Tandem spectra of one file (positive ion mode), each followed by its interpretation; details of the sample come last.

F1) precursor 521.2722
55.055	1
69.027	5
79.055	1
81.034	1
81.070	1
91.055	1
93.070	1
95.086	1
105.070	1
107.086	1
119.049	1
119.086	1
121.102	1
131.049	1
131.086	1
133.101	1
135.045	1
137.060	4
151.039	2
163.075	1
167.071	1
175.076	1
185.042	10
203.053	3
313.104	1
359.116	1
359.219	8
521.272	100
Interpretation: Likely formula C26H42O9 ([M+Na]+, ion C26H42NaO9+). Energy setting: 27.5.
Fragment ions: 55.055 C4H7+; 79.055 C6H7+; 81.034 C5H5O+; 81.070 C6H9+; 91.055 C7H7+; 93.070 C7H9+; 95.086 C7H11+; 105.070 C8H9+; 107.086 C8H11+; 119.049 C8H7O+; 119.086 C9H11+; 121.102 C9H13+; 131.049 C9H7O+; 131.086 C10H11+; 133.101 C10H13+; 135.045 C8H7O2+; 137.060 C8H9O2+; 151.039 C8H7O3+; 167.071 C9H11O3+; 175.076 C11H11O2+; 185.042 C6H10NaO5+; 203.053 C6H12NaO6+; 359.219 C20H32NaO4+; 521.272 C26H42NaO9+ precursor

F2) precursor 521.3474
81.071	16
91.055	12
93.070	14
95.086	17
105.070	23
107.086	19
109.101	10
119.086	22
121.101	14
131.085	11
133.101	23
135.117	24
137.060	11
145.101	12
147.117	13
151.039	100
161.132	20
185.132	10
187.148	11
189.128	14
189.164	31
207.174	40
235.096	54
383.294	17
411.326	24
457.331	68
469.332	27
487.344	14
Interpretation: Likely formula C30H48O7 ([M+H]+, ion C30H49O7+). Energy setting: 27.5.
Chance of each structure for C30H48O7 [M+H]+: Platicodigenin, CC1(C)CCC2(C(=O)O)C(O)CC3(C)C(=CCC4C5(C)CC(O)C(O)C(CO)(CO)C5CCC43C)C2C1, p=0.07; CC1(C)CCC2(C(=O)O)CCC3(C)C(=CCC4C5(C)CC(O)C(O)C(CO)(CO)C5CCC43C)C2C1O, p=0.03; none of these, p=0.90
Fragment ions: 81.071 C6H9+; 91.055 C7H7+; 93.070 C7H9+; 95.086 C7H11+; 105.070 C8H9+; 107.086 C8H11+; 109.101 C8H13+; 119.086 C9H11+; 121.101 C9H13+; 131.085 C10H11+; 133.101 C10H13+; 135.117 C10H15+; 137.060 C8H9O2+; 145.101 C11H13+; 147.117 C11H15+; 151.039 C8H7O3+; 161.132 C12H17+; 185.132 C14H17+; 187.148 C14H19+; 189.128 C13H17O+; 189.164 C14H21+; 207.174 C14H23O+; 235.096 C13H15O4+; 383.294 C26H39O2+; 411.326 C28H43O2+; 457.331 C29H45O4+

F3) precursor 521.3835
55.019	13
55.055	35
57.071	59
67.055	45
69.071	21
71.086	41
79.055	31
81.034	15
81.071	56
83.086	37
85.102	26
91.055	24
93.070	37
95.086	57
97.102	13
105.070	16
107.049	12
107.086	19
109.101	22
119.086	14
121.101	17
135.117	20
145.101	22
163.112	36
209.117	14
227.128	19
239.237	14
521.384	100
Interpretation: Ion formula C31H53O6+; adduct and structure open. Energy setting: 27.5.
Fragment ions: 55.019 C3H3O+; 55.055 C4H7+; 57.071 C4H9+; 67.055 C5H7+; 69.071 C5H9+; 71.086 C5H11+; 79.055 C6H7+; 81.034 C5H5O+; 81.071 C6H9+; 83.086 C6H11+; 85.102 C6H13+; 91.055 C7H7+; 93.070 C7H9+; 95.086 C7H11+; 97.102 C7H13+; 105.070 C8H9+; 107.049 C7H7O+; 107.086 C8H11+; 109.101 C8H13+; 119.086 C9H11+; 121.101 C9H13+; 135.117 C10H15+; 145.101 C11H13+; 163.112 C11H15O+; 209.117 C12H17O3+; 227.128 C12H19O4+; 239.237 C16H31O+; 521.384 C31H53O6+ precursor

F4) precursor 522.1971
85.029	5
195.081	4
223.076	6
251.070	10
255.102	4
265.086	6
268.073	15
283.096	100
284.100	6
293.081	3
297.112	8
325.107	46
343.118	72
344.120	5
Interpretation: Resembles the [M+NH4]+ spectrum of 3-[4-methoxy-2-[(2S,3R,4S,5S,6R)-3,4,5-trihydroxy-6-(hydroxymethyl)oxan-2-yl]oxyphenyl]propanoic acid (COc1ccc(CCC(=O)O)c(OC2OC(CO)C(O)C(O)C2O)c1, m/z 376.1602); the precursor differs by +C9H6O2. 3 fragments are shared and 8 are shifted. That gives C25H28O11 ([M+NH4]+). The link is tentative. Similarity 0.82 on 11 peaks. Energy setting: 27.5.
Fragment ions: 85.029 C4H5O2+; 251.070 C16H11O3+; 255.102 C16H15O3+; 283.096 C17H15O4+; 297.112 C18H17O4+; 325.107 C19H17O5+; 343.118 C19H19O6+

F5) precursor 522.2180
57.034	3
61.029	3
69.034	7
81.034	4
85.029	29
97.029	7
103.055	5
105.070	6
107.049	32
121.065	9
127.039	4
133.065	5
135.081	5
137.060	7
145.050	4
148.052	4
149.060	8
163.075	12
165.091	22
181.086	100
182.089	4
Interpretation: Likely formula C22H32O13 ([M+NH4]+, ion C22H36NO13+). Energy setting: 27.5.
Fragment ions: 69.034 C4H5O+; 85.029 C4H5O2+; 97.029 C5H5O2+; 103.055 C8H7+; 105.070 C8H9+; 107.049 C7H7O+; 121.065 C8H9O+; 127.039 C6H7O3+; 133.065 C9H9O+; 135.081 C9H11O+; 137.060 C8H9O2+; 145.050 C6H9O4+; 149.060 C9H9O2+; 163.075 C10H11O2+; 165.091 C10H13O2+; 181.086 C10H13O3+

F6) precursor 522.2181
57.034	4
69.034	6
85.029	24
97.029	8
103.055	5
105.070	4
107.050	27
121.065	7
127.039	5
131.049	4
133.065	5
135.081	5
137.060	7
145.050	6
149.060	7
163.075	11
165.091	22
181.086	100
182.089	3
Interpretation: Likely formula C22H32O13 ([M+NH4]+, ion C22H36NO13+). Energy setting: 27.5.
Fragment ions: 69.034 C4H5O+; 85.029 C4H5O2+; 97.029 C5H5O2+; 103.055 C8H7+; 105.070 C8H9+; 107.050 C7H7O+; 121.065 C8H9O+; 127.039 C6H7O3+; 133.065 C9H9O+; 135.081 C9H11O+; 137.060 C8H9O2+; 145.050 C6H9O4+; 149.060 C9H9O2+; 163.075 C10H11O2+; 165.091 C10H13O2+; 181.086 C10H13O3+

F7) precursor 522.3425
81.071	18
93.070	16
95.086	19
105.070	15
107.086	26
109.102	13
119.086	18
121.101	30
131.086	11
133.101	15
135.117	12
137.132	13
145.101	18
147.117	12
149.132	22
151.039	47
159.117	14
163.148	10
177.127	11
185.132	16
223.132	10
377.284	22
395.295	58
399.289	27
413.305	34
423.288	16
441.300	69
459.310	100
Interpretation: Likely formula C29H44O7 ([M+NH4]+, ion C29H48NO7+). Energy setting: 27.5.
Fragment ions: 81.071 C6H9+; 93.070 C7H9+; 95.086 C7H11+; 105.070 C8H9+; 107.086 C8H11+; 109.102 C8H13+; 119.086 C9H11+; 121.101 C9H13+; 131.086 C10H11+; 133.101 C10H13+; 135.117 C10H15+; 137.132 C10H17+; 145.101 C11H13+; 147.117 C11H15+; 149.132 C11H17+; 151.039 C8H7O3+; 159.117 C12H15+; 163.148 C12H19+; 177.127 C12H17O+; 185.132 C14H17+; 377.284 C27H37O+; 395.295 C27H39O2+; 399.289 C26H39O3+; 413.305 C27H41O3+; 441.300 C28H41O4+; 459.310 C28H43O5+

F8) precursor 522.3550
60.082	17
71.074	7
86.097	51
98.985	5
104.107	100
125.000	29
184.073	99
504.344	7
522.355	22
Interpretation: Lipid: LPC 18:1 (C26H52NO7P, [M+H]+). Energy setting: 27.5.
Fragment ions: 60.082 C3H10N+; 86.097 C5H12N+; 98.985 H4O4P+; 104.107 C5H14NO+; 125.000 C2H6O4P+; 184.073 C5H15NO4P+; 504.344 C26H51NO6P+; 522.355 C26H53NO7P+ precursor

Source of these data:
Study organism: Callistemon rigidus
Instrument: Q Exactive
Project: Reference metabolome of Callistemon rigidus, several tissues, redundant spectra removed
